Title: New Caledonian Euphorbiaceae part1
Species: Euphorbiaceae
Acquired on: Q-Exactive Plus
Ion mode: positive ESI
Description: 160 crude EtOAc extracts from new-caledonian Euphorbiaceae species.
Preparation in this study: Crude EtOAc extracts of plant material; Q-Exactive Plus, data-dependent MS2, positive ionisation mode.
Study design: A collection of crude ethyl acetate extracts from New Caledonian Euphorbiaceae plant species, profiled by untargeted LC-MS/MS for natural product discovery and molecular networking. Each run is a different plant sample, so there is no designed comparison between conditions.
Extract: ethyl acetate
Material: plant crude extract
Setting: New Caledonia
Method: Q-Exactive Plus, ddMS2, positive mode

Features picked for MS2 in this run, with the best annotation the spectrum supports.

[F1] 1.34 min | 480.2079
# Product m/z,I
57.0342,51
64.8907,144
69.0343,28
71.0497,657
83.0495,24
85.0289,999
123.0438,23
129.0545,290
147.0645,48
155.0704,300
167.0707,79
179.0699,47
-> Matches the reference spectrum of Hexopyranoside, 3,4-dimethoxyphenyl 6-O-(6-deoxy-alpha-L-mannopyranosyl)-. Formula C20H30O12, ion [M+NH4]+, structure COc1ccc(OC2OC(COC3OC(C)C(O)C(O)C3O)C(O)C(O)C2O)cc1OC. A positional isomer or stereoisomer could give the same spectrum. (Organooxygen compounds).
Peak formulas, by exact mass: 57.0342 C3H5O+; 69.0343 C4H5O+; 71.0497 C4H7O+; 83.0495 C5H7O+; 85.0289 C4H5O2+; 129.0545 C6H9O3+; 147.0645 C6H11O4+; 155.0704 C8H11O3+; 167.0707 C9H11O3+; 179.0699 C10H11O3+

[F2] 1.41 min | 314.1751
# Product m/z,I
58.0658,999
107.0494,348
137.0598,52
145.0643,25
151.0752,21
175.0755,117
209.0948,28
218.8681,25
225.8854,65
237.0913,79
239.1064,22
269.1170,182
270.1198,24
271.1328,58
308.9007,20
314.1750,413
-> C19H24NO3, seen as [M]+. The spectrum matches Lotusine, COc1cc2c(cc1O)CC[N+](C)(C)C2Cc1ccc(O)cc1 (MSI level 2). Alternative with the same formula: Magnocurarine (COc1cc2c(cc1O)C(Cc1ccc(O)cc1)[N+](C)(C)CC2). Belongs to Isoquinolines and derivatives.
Peak formulas, by exact mass: 58.0658 C3H8N+; 107.0494 C7H7O+; 137.0598 C8H9O2+; 145.0643 C10H9O+; 151.0752 C9H11O2+; 175.0755 C11H11O2+; 237.0913 C16H13O2+ (loss of C3H11NO); 239.1064 C16H15O2+ (loss of C3H9NO); 269.1170 C17H17O3+ (loss of C2H7N); 271.1328 C17H19O3+ (loss of C2H5N); 314.1750 precursor

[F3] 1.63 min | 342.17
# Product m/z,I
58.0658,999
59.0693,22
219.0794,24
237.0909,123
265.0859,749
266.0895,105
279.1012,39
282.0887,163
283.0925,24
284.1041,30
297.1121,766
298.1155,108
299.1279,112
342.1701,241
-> Magnoflorine, C20H24NO4, [M]+, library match (level 2). SMILES C[N+]1(C)CCc2cc(OC)c(O)c3c2C1Cc1ccc(OC)c(O)c1-3. Class: Alkaloids and derivatives > Aporphines.
Peak formulas, by exact mass: 58.0658 C3H8N+ dimethyliminium; 237.0909 C16H13O2+; 265.0859 C17H13O3+ (loss of C3H11NO); 279.1012 C18H15O3+ (loss of C2H9NO); 282.0887 C17H14O4+•; 297.1121 C18H17O4+ (loss of C2H7N); 299.1279 C18H19O4+ (loss of C2H5N); 342.1701 precursor

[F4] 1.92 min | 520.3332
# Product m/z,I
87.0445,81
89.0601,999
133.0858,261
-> Putatively undecaethylene glycol (C22H46O12, [M+NH4]+): OCCOCCOCCOCCOCCOCCOCCOCCOCCOCCOCCO. Belongs to Organic oxygen compounds > Organooxygen compounds.
Peak formulas, by exact mass: 87.0445 C4H7O2+; 89.0601 C4H9O2+

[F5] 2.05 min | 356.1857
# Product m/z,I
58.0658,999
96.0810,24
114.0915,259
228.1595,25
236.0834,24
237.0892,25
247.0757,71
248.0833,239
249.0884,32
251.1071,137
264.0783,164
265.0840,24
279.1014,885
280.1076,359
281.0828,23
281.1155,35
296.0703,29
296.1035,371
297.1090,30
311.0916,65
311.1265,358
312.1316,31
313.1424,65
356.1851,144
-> [M]+ of N-Methylcorydine (C21H26NO4); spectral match. COc1cc2c3c(c1O)-c1c(ccc(OC)c1OC)CC3[N+](C)(C)CC2. Belongs to Alkaloids and derivatives / Aporphines.
Peak formulas, by exact mass: 58.0658 C3H8N+ dimethyliminium; 251.1071 C17H15O2+; 279.1014 C18H15O3+ (loss of C3H11NO); 356.1851 precursor

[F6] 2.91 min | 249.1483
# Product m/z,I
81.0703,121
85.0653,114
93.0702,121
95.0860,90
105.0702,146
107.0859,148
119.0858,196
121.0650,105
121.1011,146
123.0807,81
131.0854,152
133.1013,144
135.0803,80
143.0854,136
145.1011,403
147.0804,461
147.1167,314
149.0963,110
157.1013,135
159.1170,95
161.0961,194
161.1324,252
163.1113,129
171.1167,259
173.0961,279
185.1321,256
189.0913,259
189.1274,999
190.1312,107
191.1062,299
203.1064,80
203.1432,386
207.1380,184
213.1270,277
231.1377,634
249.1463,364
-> [M+H]+ of C15H20O3. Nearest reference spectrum parthenolide, CC1=CCCC2(C)OC2C2OC(=O)C(=C)C2CC1; the fit is partial, so an isomer is as likely. Could also be Damsin (C=C1C(=O)OC2C1CCC(C)C1CCC(=O)C12C). Class: Lipids and lipid-like molecules / Prenol lipids.
Peak formulas, by exact mass: 81.0703 C6H9+; 93.0702 C7H9+; 95.0860 C7H11+; 105.0702 C8H9+; 107.0859 C8H11+; 119.0858 C9H11+; 121.0650 C8H9O+; 123.0807 C8H11O+; 143.0854 C11H11+; 147.0804 C10H11O+; 157.1013 C12H13+ (loss of C3H8O3); 161.0961 C11H13O+ (loss of C4H8O2); 161.1324 C12H17+ (loss of C3H4O3); 171.1167 C13H15+ (loss of C2H6O3); 173.0961 C12H13O+ (loss of C3H8O2); 185.1321 C14H17+ (loss of CH2O2 + H2O); 189.0913 C12H13O2+ (loss of C3H8O); 189.1274 C13H17O+ (loss of C2H4O2); 191.1062 C12H15O2+ (loss of C3H6O); 203.1064 C13H15O2+ (loss of C2H6O); 203.1432 C14H19O+ (loss of CH2O2); 213.1270 C15H17O+ (loss of 2 H2O); 231.1377 C15H19O2+ (loss of H2O); 249.1463 precursor

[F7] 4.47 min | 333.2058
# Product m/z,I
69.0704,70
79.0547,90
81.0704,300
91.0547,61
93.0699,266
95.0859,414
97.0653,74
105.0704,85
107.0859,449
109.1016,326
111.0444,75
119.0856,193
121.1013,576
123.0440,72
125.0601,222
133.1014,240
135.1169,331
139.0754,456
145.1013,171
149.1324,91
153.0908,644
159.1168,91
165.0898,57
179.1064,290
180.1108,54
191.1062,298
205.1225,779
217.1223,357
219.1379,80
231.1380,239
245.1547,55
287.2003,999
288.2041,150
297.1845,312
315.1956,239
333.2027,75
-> Neutral formula C20H28O4 ([M+H]+); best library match pinusolidic acid, SMILES C=C1CCC2C(C)(C(=O)O)CCCC2(C)C1CCC1=CCOC1=O. (Lipids and lipid-like molecules / Prenol lipids).
Peak formulas, by exact mass: 79.0547 C6H7+; 81.0704 C6H9+; 91.0547 C7H7+; 93.0699 C7H9+; 95.0859 C7H11+; 105.0704 C8H9+; 107.0859 C8H11+; 109.1016 C8H13+; 111.0444 C6H7O2+; 119.0856 C9H11+; 123.0440 C7H7O2+; 125.0601 C7H9O2+; 139.0754 C8H11O2+; 149.1324 C11H17+; 153.0908 C9H13O2+; 179.1064 C11H15O2+; 191.1062 C12H15O2+; 205.1225 C13H17O2+; 217.1223 C14H17O2+; 219.1379 C14H19O2+; 231.1380 C15H19O2+; 287.2003 C19H27O2+ (loss of CH2O2); 297.1845 C20H25O2+ (loss of 2 H2O); 315.1956 C20H27O3+ (loss of H2O); 333.2027 precursor

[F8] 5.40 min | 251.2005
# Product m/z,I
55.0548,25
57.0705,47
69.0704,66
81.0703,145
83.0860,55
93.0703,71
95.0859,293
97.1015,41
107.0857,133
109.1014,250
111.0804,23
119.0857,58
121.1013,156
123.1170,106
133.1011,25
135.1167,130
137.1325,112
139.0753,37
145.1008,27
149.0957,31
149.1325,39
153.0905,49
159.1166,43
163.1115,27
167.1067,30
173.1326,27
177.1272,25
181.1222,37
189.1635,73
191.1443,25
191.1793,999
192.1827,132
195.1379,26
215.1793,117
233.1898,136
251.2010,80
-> C16H26O2, seen as [M+H]+. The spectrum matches Sclareolide, CC1(C)CCCC2(C)C1CCC1(C)OC(=O)CC12 (MSI level 2). Class: Organoheterocyclic compounds / Naphthofurans.
Peak formulas, by exact mass: 55.0548 C4H7+; 57.0705 C4H9+; 69.0704 C5H9+; 81.0703 C6H9+; 83.0860 C6H11+; 93.0703 C7H9+; 95.0859 C7H11+; 97.1015 C7H13+; 107.0857 C8H11+; 109.1014 C8H13+; 111.0804 C7H11O+; 119.0857 C9H11+; 123.1170 C9H15+; 137.1325 C10H17+; 139.0753 C8H11O2+; 149.0957 C10H13O+; 149.1325 C11H17+; 153.0905 C9H13O2+ (loss of C7H14); 163.1115 C11H15O+ (loss of C5H12O); 167.1067 C10H15O2+ (loss of C6H12); 173.1326 C13H17+ (loss of C3H10O2); 177.1272 C12H17O+ (loss of C4H10O); 181.1222 C11H17O2+ (loss of C5H10); 189.1635 C14H21+ (loss of C2H6O2); 191.1793 C14H23+ (loss of C2H4O2); 195.1379 C12H19O2+ (loss of C4H8); 215.1793 C16H23+ (loss of 2 H2O); 233.1898 C16H25O+ (loss of H2O); 251.2010 precursor

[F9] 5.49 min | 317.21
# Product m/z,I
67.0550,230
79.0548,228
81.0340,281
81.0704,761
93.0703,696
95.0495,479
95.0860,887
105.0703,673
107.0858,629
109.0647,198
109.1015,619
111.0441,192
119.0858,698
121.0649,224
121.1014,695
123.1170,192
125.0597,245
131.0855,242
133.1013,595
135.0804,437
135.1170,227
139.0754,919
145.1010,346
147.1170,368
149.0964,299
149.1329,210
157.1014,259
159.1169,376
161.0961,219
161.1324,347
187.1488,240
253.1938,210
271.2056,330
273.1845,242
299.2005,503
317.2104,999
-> Best formula C20H28O3 as [M+H]+; not identified further.
Peak formulas, by exact mass: 67.0550 C5H7+; 79.0548 C6H7+; 81.0340 C5H5O+; 81.0704 C6H9+; 93.0703 C7H9+; 95.0495 C6H7O+; 95.0860 C7H11+; 105.0703 C8H9+; 107.0858 C8H11+; 109.0647 C7H9O+; 109.1015 C8H13+; 111.0441 C6H7O2+; 119.0858 C9H11+; 121.0649 C8H9O+; 123.1170 C9H15+; 125.0597 C7H9O2+; 135.0804 C9H11O+; 139.0754 C8H11O2+; 149.0964 C10H13O+; 149.1329 C11H17+; 157.1014 C12H13+; 161.0961 C11H13O+; 161.1324 C12H17+; 187.1488 C14H19+; 271.2056 C19H27O+ (loss of CH2O2); 273.1845 C18H25O2+ (loss of C2H4O); 299.2005 C20H27O2+ (loss of H2O); 317.2104 precursor

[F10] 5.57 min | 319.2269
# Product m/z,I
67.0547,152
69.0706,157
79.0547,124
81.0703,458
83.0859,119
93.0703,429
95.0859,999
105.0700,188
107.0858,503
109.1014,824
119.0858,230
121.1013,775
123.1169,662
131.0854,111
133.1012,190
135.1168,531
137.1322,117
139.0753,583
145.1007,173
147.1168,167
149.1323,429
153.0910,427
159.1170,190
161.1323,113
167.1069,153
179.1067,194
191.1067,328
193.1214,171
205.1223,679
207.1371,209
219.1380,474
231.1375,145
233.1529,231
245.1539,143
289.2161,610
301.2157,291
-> C20H30O3, seen as [M+H]+. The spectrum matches 2(5H)-Furanone, 3-[2-[(1R,5R,8aS)-decahydro-5-(hydroxymethyl)-5,8a-dimethyl-2-methylene-1-naphthalenyl]ethyl]-, C1CC(C)(CO)C2CCC(=C)C(CCC3=CCOC3=O)C2(C)C1 (MSI level 2). Class: Prenol lipids.
Peak formulas, by exact mass: 79.0547 C6H7+; 81.0703 C6H9+; 93.0703 C7H9+; 95.0859 C7H11+; 105.0700 C8H9+; 107.0858 C8H11+; 109.1014 C8H13+; 119.0858 C9H11+; 123.1169 C9H15+; 139.0753 C8H11O2+; 149.1323 C11H17+; 153.0910 C9H13O2+; 167.1069 C10H15O2+; 179.1067 C11H15O2+; 191.1067 C12H15O2+; 205.1223 C13H17O2+; 219.1380 C14H19O2+; 231.1375 C15H19O2+ (loss of C5H12O); 233.1529 C15H21O2+ (loss of C5H10O); 245.1539 C16H21O2+ (loss of C4H10O); 289.2161 C19H29O2+ (loss of CH2O); 301.2157 C20H29O2+ (loss of H2O)

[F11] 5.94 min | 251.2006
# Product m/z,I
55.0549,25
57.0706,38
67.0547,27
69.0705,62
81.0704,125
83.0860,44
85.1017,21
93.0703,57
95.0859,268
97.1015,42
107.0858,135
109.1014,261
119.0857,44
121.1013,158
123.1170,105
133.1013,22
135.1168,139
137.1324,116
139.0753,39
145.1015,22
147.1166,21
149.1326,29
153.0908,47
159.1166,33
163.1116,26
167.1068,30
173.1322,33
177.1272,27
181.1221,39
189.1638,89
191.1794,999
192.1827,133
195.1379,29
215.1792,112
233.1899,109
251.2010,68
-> Putatively Sclareolide (C16H26O2, [M+H]+): CC1(C)CCCC2(C)C1CCC1(C)OC(=O)CC12. (Organoheterocyclic compounds / Naphthofurans).
Peak formulas, by exact mass: 55.0549 C4H7+; 57.0706 C4H9+; 67.0547 C5H7+; 69.0705 C5H9+; 81.0704 C6H9+; 83.0860 C6H11+; 93.0703 C7H9+; 95.0859 C7H11+; 97.1015 C7H13+; 107.0858 C8H11+; 109.1014 C8H13+; 119.0857 C9H11+; 123.1170 C9H15+; 137.1324 C10H17+; 139.0753 C8H11O2+; 149.1326 C11H17+; 153.0908 C9H13O2+ (loss of C7H14); 163.1116 C11H15O+ (loss of C5H12O); 167.1068 C10H15O2+ (loss of C6H12); 173.1322 C13H17+ (loss of C3H10O2); 177.1272 C12H17O+ (loss of C4H10O); 181.1221 C11H17O2+ (loss of C5H10); 189.1638 C14H21+ (loss of C2H6O2); 191.1794 C14H23+ (loss of C2H4O2); 195.1379 C12H19O2+ (loss of C4H8); 215.1792 C16H23+ (loss of 2 H2O); 233.1899 C16H25O+ (loss of H2O); 251.2010 precursor

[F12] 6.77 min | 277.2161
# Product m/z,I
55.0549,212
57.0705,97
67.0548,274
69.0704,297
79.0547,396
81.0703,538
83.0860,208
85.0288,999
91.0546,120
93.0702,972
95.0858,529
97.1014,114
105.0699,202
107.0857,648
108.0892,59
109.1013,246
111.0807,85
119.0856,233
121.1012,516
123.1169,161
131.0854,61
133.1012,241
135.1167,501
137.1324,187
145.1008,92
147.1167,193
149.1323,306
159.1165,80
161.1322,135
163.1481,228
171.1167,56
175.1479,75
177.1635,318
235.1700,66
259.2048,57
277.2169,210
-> The ion is best explained as C18H29O2+.
Peak formulas, by exact mass: 55.0549 C4H7+; 57.0705 C4H9+; 67.0548 C5H7+; 69.0704 C5H9+; 79.0547 C6H7+; 81.0703 C6H9+; 83.0860 C6H11+; 85.0288 C4H5O2+; 91.0546 C7H7+; 93.0702 C7H9+; 95.0858 C7H11+; 97.1014 C7H13+; 105.0699 C8H9+; 107.0857 C8H11+; 109.1013 C8H13+; 111.0807 C7H11O+; 119.0856 C9H11+; 123.1169 C9H15+; 137.1324 C10H17+; 149.1323 C11H17+; 161.1322 C12H17+; 163.1481 C12H19+; 175.1479 C13H19+; 177.1635 C13H21+; 235.1700 C15H23O2+ (loss of C3H6); 277.2169 precursor

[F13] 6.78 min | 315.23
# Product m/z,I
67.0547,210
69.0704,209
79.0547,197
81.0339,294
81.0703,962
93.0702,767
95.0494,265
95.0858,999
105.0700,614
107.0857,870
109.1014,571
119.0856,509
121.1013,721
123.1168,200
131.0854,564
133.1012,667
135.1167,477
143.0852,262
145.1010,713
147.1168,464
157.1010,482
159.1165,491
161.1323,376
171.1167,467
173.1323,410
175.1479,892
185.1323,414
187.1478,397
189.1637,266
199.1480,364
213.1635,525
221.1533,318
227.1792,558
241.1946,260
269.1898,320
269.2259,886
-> C19H32O2, [M+Na]+: 14-(hydroxymethyl)-5,9-dimethyltetracyclo[11.2.1.0,.0,]hexadecan-5-ol or an isomer (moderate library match). CC1(O)CCCC2(C)C1CCC13CC(CO)C(CCC12)C3. Belongs to Lipids and lipid-like molecules / Prenol lipids.
Peak formulas, by exact mass: 67.0547 C5H7+; 69.0704 C5H9+; 79.0547 C6H7+; 81.0703 C6H9+; 93.0702 C7H9+; 95.0858 C7H11+; 105.0700 C8H9+; 107.0857 C8H11+; 109.1014 C8H13+; 119.0856 C9H11+; 123.1168 C9H15+; 143.0852 C11H11+; 157.1010 C12H13+; 161.1323 C12H17+; 171.1167 C13H15+; 173.1323 C13H17+

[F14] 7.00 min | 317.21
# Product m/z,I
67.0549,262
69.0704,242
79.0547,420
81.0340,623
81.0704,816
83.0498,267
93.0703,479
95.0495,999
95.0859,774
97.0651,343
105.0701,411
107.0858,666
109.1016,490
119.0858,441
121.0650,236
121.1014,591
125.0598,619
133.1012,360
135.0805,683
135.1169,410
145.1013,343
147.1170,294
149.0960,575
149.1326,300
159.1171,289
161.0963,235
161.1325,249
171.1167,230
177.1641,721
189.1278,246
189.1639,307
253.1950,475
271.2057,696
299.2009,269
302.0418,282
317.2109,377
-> [M+H]+ of C20H28O3. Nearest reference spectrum 1-Naphthalenecarboxylic acid, 5-[2-(3-furanyl)ethyl]decahydro-1,4a-dimethyl-6-methylene-, (1S,4aS,5R)-, C=C1CCC2C(C)(C(=O)O)CCCC2(C)C1CCc1ccoc1; the fit is partial, so an isomer is as likely. Class: Lipids and lipid-like molecules > Prenol lipids.
Peak formulas, by exact mass: 79.0547 C6H7+; 81.0340 C5H5O+; 81.0704 C6H9+; 93.0703 C7H9+; 95.0495 C6H7O+; 95.0859 C7H11+; 105.0701 C8H9+; 107.0858 C8H11+; 109.1016 C8H13+; 119.0858 C9H11+; 121.0650 C8H9O+; 135.0805 C9H11O+; 149.0960 C10H13O+; 149.1326 C11H17+; 161.1325 C12H17+; 171.1167 C13H15+; 177.1641 C13H21+; 189.1639 C14H21+; 253.1950 C19H25+ (loss of CH2O2 + H2O); 271.2057 C19H27O+ (loss of CH2O2); 299.2009 C20H27O2+ (loss of H2O); 317.2109 precursor

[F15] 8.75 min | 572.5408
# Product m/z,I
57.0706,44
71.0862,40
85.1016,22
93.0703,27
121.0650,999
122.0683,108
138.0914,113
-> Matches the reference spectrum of N-[2-(4-hydroxyphenyl)ethyl]triacontanamide. Formula C38H69NO2, ion [M+H]+, structure CCCCCCCCCCCCCCCCCCCCCCCCCCCCCC(=O)NCCc1ccc(O)cc1. Branching and double-bond position are not determined by this spectrum. Class: Phenols.
Peak formulas, by exact mass: 57.0706 C4H9+; 71.0862 C5H11+; 85.1016 C6H13+; 93.0703 C7H9+; 121.0650 C8H9O+; 138.0914 C8H12NO+

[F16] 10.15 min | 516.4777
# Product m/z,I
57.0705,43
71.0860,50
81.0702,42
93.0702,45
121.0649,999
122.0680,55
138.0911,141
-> [M+H]+ of C34H61NO2; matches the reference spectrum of CCCCCCCCCCCCCCCCCCCCCCCCCC(=O)NCCc1ccc(O)cc1. Branching and double-bond position are not determined by this spectrum. Compound class: Benzenoids > Phenols.
Peak formulas, by exact mass: 57.0705 C4H9+; 71.0860 C5H11+; 81.0702 C6H9+; 93.0702 C7H9+; 121.0649 C8H9O+; 138.0911 C8H12NO+
